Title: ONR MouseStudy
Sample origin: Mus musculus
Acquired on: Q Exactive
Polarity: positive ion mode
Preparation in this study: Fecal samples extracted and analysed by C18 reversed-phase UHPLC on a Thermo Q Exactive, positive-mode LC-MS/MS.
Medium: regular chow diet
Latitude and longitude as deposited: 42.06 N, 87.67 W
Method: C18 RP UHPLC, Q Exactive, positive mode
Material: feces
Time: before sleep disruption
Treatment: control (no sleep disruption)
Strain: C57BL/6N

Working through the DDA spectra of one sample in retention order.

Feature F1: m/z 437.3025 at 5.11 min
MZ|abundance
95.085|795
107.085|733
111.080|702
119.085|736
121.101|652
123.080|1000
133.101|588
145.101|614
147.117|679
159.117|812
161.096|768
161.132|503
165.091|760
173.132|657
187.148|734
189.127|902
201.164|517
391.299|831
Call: Composition C29H41O3+; not identified further.
Annotated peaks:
  95.085 = C7H11+
  107.085 = C8H11+
  111.080 = C7H11O+
  119.085 = C9H11+
  123.080 = C8H11O+
  145.101 = C11H13+
  147.117 = C11H15+
  159.117 = C12H15+
  161.096 = C11H13O+
  161.132 = C12H17+
  165.091 = C10H13O2+
  173.132 = C13H17+
  187.148 = C14H19+
  189.127 = C13H17O+
  201.164 = C15H21+
  391.299 = C28H39O+ (loss of CH2O2)

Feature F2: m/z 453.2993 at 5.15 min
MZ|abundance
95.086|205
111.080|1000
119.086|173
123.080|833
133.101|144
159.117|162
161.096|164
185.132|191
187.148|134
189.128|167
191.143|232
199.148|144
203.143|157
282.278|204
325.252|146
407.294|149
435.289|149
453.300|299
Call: Likely formula C29H40O4 ([M+H]+, ion C29H41O4+).
Annotated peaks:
  95.086 = C7H11+
  111.080 = C7H11O+
  119.086 = C9H11+
  123.080 = C8H11O+
  159.117 = C12H15+
  161.096 = C11H13O+
  185.132 = C14H17+
  187.148 = C14H19+
  189.128 = C13H17O+
  191.143 = C13H19O+
  199.148 = C15H19+
  203.143 = C14H19O+
  325.252 = C23H33O+ (loss of C6H8O3)
  407.294 = C28H39O2+ (loss of CH2O2)
  435.289 = C29H39O3+ (loss of H2O)
  453.300 = C29H41O4+ precursor

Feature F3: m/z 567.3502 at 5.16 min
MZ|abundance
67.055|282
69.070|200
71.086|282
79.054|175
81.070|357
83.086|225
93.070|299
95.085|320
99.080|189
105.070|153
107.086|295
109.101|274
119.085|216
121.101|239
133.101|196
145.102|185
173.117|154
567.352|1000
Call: Ion C31H51O9+; neutral C31H50O9, RDBE 7; structure open.
Annotated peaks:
  67.055 = C5H7+
  69.070 = C5H9+
  71.086 = C5H11+
  79.054 = C6H7+
  81.070 = C6H9+
  83.086 = C6H11+
  93.070 = C7H9+
  95.085 = C7H11+
  99.080 = C6H11O+
  105.070 = C8H9+
  107.086 = C8H11+
  109.101 = C8H13+
  119.085 = C9H11+
  145.102 = C11H13+
  173.117 = C9H17O3+
  567.352 = C31H51O9+ precursor

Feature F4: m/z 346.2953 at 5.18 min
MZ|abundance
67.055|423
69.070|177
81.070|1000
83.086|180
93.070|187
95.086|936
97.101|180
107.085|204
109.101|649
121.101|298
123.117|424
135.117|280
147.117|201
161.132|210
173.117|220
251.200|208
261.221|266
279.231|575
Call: Likely formula C19H36O4 ([M+NH4]+, ion C19H40NO4+).
Annotated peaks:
  67.055 = C5H7+
  69.070 = C5H9+
  81.070 = C6H9+
  83.086 = C6H11+
  93.070 = C7H9+
  95.086 = C7H11+
  97.101 = C7H13+
  107.085 = C8H11+
  109.101 = C8H13+
  123.117 = C9H15+
  135.117 = C10H15+
  147.117 = C11H15+ (loss of C8H25NO4)
  161.132 = C12H17+ (loss of C7H23NO4)
  173.117 = C9H17O3+ (loss of C10H23NO)
  251.200 = C16H27O2+ (loss of C3H13NO2)
  261.221 = C18H29O+ (loss of CH11NO3)
  279.231 = C18H31O2+ (loss of CH9NO2)

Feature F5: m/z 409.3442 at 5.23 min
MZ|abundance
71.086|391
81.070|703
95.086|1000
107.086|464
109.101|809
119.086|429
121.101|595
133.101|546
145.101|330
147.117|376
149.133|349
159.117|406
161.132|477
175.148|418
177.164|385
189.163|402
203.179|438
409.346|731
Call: Composition C29H45O+; not identified further.
Annotated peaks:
  71.086 = C5H11+
  81.070 = C6H9+
  95.086 = C7H11+
  107.086 = C8H11+
  109.101 = C8H13+
  119.086 = C9H11+
  145.101 = C11H13+
  147.117 = C11H15+
  149.133 = C11H17+
  159.117 = C12H15+
  161.132 = C12H17+
  175.148 = C13H19+
  177.164 = C13H21+
  189.163 = C14H21+
  203.179 = C15H23+
  409.346 = C29H45O+ precursor

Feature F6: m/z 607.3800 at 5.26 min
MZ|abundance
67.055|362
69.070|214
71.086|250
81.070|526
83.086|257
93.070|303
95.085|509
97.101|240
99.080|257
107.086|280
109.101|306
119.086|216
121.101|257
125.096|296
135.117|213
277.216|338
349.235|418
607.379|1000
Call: Formula only (level 4): C34H54O9, [M+H]+.
Annotated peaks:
  67.055 = C5H7+
  69.070 = C5H9+
  71.086 = C5H11+
  81.070 = C6H9+
  83.086 = C6H11+
  93.070 = C7H9+
  95.085 = C7H11+
  97.101 = C7H13+
  99.080 = C6H11O+
  107.086 = C8H11+
  109.101 = C8H13+
  119.086 = C9H11+
  125.096 = C8H13O+
  135.117 = C10H15+
  277.216 = C18H29O2+
  349.235 = C21H33O4+
  607.379 = C34H55O9+ precursor

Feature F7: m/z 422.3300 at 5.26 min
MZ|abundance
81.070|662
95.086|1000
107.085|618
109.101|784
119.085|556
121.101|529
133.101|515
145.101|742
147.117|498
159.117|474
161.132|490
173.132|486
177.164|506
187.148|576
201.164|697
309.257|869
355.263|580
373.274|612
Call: Likely formula C25H40O4 ([M+NH4]+, ion C25H44NO4+).
Annotated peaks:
  81.070 = C6H9+
  95.086 = C7H11+
  107.085 = C8H11+
  109.101 = C8H13+
  119.085 = C9H11+
  145.101 = C11H13+
  147.117 = C11H15+
  159.117 = C12H15+
  161.132 = C12H17+
  173.132 = C13H17+
  177.164 = C13H21+
  187.148 = C14H19+
  201.164 = C15H21+
  309.257 = C23H33+ (loss of C2H11NO4)
  355.263 = C24H35O2+ (loss of CH9NO2)
  373.274 = C24H37O3+ (loss of CH7NO)

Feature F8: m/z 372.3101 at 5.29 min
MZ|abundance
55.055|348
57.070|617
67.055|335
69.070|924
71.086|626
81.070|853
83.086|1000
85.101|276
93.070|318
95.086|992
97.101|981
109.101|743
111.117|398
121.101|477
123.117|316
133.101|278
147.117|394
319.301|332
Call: Likely formula C21H38O4 ([M+NH4]+, ion C21H42NO4+). Class: Fatty Acyls.
Annotated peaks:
  55.055 = C4H7+
  57.070 = C4H9+
  67.055 = C5H7+
  69.070 = C5H9+
  71.086 = C5H11+
  81.070 = C6H9+
  83.086 = C6H11+
  85.101 = C6H13+
  93.070 = C7H9+
  95.086 = C7H11+
  97.101 = C7H13+
  109.101 = C8H13+
  111.117 = C8H15+
  123.117 = C9H15+
  147.117 = C11H15+

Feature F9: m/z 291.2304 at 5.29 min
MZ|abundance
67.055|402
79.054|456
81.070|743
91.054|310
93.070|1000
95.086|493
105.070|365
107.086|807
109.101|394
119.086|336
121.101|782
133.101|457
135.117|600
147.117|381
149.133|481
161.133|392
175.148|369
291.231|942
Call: Composition C19H31O2+; not identified further. Class: Fatty Acyls.
Annotated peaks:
  67.055 = C5H7+
  79.054 = C6H7+
  81.070 = C6H9+
  91.054 = C7H7+
  93.070 = C7H9+ (loss of C12H22O2)
  95.086 = C7H11+ (loss of C12H20O2)
  105.070 = C8H9+ (loss of C11H22O2)
  107.086 = C8H11+ (loss of C11H20O2)
  109.101 = C8H13+ (loss of C11H18O2)
  119.086 = C9H11+ (loss of C10H20O2)
  135.117 = C10H15+ (loss of C9H16O2)
  147.117 = C11H15+ (loss of C8H16O2)
  149.133 = C11H17+ (loss of C8H14O2)
  161.133 = C12H17+ (loss of C7H14O2)
  175.148 = C13H19+ (loss of C6H12O2)
  291.231 = C19H31O2+ precursor

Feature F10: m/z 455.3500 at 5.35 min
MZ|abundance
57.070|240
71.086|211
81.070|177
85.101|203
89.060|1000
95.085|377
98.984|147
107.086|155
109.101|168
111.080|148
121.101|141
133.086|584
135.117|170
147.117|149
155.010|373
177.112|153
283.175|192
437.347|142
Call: Composition C30H47O3+; not identified further. Class: Prenol lipids.
Annotated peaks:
  57.070 = C4H9+
  71.086 = C5H11+
  81.070 = C6H9+
  85.101 = C6H13+
  95.085 = C7H11+
  107.086 = C8H11+
  109.101 = C8H13+
  111.080 = C7H11O+
  135.117 = C10H15+
  147.117 = C11H15+

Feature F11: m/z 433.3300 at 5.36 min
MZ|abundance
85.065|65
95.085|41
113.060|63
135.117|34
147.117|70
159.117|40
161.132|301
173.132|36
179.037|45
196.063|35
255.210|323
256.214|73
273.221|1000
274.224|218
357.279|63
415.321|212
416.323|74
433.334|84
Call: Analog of Tigogenin (CC1CCC2(OC1)OC1CC3C4CCC5CC(O)CCC5(C)C4CCC3(C)C1C2C); mass difference +15.9949, +O. (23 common, 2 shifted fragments) That gives C27H44O4 ([M+H]+). The link is tentative.
Annotated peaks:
  85.065 = C5H9O+
  95.085 = C7H11+
  135.117 = C10H15+
  147.117 = C11H15+
  159.117 = C12H15+
  161.132 = C12H17+
  173.132 = C13H17+
  255.210 = C19H27+ (loss of C8H18O4)
  273.221 = C19H29O+ (loss of C8H16O3)
  433.334 = C27H45O4+ precursor

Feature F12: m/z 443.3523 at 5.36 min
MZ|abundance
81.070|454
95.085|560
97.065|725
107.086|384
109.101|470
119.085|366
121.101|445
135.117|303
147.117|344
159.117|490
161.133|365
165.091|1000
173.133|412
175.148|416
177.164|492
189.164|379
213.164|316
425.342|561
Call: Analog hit: 22-Hydoxy-2-hopen-1-one | CC(C)(O)C1CCC2(C)C1CCC1(C)C2CCC2C3(C)C(=O)C=CC(C)(C)C3CCC21C | [M+H]+ | delta +1.9793 | +O -CH2. (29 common, 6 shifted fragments) So [M+H]+ of C29H46O3. The scaffold is a hypothesis.
Annotated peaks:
  81.070 = C6H9+
  95.085 = C7H11+
  97.065 = C6H9O+
  107.086 = C8H11+
  109.101 = C8H13+
  119.085 = C9H11+
  135.117 = C10H15+
  147.117 = C11H15+
  159.117 = C12H15+
  161.133 = C12H17+
  173.133 = C13H17+
  175.148 = C13H19+
  177.164 = C13H21+
  189.164 = C14H21+
  213.164 = C16H21+
  425.342 = C29H45O2+ (loss of H2O)

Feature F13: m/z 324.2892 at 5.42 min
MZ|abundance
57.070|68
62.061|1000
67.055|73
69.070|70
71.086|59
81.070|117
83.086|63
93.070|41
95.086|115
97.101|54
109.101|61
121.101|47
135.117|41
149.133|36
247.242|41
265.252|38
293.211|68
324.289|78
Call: [M+H]+ of NAE 18:2, C20H37NO2.
Annotated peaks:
  57.070 = C4H9+
  62.061 = C2H8NO+
  67.055 = C5H7+
  69.070 = C5H9+
  71.086 = C5H11+
  81.070 = C6H9+
  83.086 = C6H11+
  93.070 = C7H9+
  95.086 = C7H11+
  97.101 = C7H13+
  109.101 = C8H13+
  135.117 = C10H15+ (loss of C10H23NO2)
  247.242 = C18H31+ (loss of C2H7NO2)
  324.289 = C20H38NO2+ precursor

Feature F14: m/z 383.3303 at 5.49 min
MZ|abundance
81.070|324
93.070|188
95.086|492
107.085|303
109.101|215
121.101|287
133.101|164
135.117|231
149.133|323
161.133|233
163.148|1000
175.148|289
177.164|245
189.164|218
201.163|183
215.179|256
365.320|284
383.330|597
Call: Composition C27H43O+; not identified further. Class: Steroids and steroid derivatives.
Annotated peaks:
  81.070 = C6H9+
  93.070 = C7H9+
  95.086 = C7H11+
  107.085 = C8H11+
  109.101 = C8H13+
  135.117 = C10H15+
  149.133 = C11H17+
  161.133 = C12H17+
  163.148 = C12H19+
  175.148 = C13H19+
  177.164 = C13H21+
  189.164 = C14H21+ (loss of C13H22O)
  201.163 = C15H21+ (loss of C12H22O)
  215.179 = C16H23+ (loss of C11H20O)
  365.320 = C27H41+ (loss of H2O)
  383.330 = C27H43O+ precursor

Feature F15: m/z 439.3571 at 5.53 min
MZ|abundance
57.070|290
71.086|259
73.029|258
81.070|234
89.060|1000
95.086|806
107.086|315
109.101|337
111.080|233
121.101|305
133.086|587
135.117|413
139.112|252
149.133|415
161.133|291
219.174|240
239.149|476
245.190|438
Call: Composition C30H47O2+; not identified further.
Annotated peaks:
  57.070 = C4H9+
  71.086 = C5H11+
  73.029 = C3H5O2+
  81.070 = C6H9+
  95.086 = C7H11+
  107.086 = C8H11+
  109.101 = C8H13+
  111.080 = C7H11O+
  135.117 = C10H15+
  139.112 = C9H15O+
  149.133 = C11H17+
  161.133 = C12H17+
  219.174 = C15H23O+
  245.190 = C17H25O+ (loss of C13H22O)

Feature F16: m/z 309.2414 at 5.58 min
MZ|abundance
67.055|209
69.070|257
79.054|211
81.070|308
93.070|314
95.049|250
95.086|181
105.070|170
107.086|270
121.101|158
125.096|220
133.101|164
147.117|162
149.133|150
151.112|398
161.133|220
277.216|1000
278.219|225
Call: Composition C19H33O3+; not identified further. Class: Fatty Acyls.
Annotated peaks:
  67.055 = C5H7+
  69.070 = C5H9+
  79.054 = C6H7+
  81.070 = C6H9+
  93.070 = C7H9+
  95.049 = C6H7O+
  95.086 = C7H11+
  105.070 = C8H9+
  107.086 = C8H11+
  125.096 = C8H13O+ (loss of C11H20O2)
  147.117 = C11H15+ (loss of C8H18O3)
  149.133 = C11H17+ (loss of C8H16O3)
  151.112 = C10H15O+ (loss of C9H18O2)
  161.133 = C12H17+ (loss of C7H16O3)
  277.216 = C18H29O2+ (loss of CH4O)

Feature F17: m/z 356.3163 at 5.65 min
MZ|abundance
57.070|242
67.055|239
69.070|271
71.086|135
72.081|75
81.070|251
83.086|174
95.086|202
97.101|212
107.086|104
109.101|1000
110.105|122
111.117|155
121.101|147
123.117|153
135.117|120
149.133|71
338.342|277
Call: Composition C21H42NO3+; not identified further.
Annotated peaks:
  57.070 = C4H9+
  67.055 = C5H7+
  69.070 = C5H9+
  71.086 = C5H11+
  72.081 = C4H10N+
  81.070 = C6H9+
  83.086 = C6H11+
  95.086 = C7H11+
  97.101 = C7H13+
  107.086 = C8H11+
  109.101 = C8H13+
  111.117 = C8H15+
  123.117 = C9H15+
  135.117 = C10H15+
  149.133 = C11H17+

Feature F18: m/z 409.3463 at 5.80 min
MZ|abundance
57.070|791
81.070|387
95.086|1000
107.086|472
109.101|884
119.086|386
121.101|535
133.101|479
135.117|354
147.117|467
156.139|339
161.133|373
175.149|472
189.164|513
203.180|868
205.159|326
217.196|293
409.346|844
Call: Composition C29H45O+; not identified further.
Annotated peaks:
  57.070 = C4H9+
  81.070 = C6H9+
  95.086 = C7H11+
  107.086 = C8H11+
  109.101 = C8H13+
  119.086 = C9H11+
  135.117 = C10H15+
  147.117 = C11H15+
  161.133 = C12H17+
  175.149 = C13H19+
  189.164 = C14H21+
  203.180 = C15H23+
  205.159 = C14H21O+
  217.196 = C16H25+ (loss of C13H20O)
  409.346 = C29H45O+ precursor
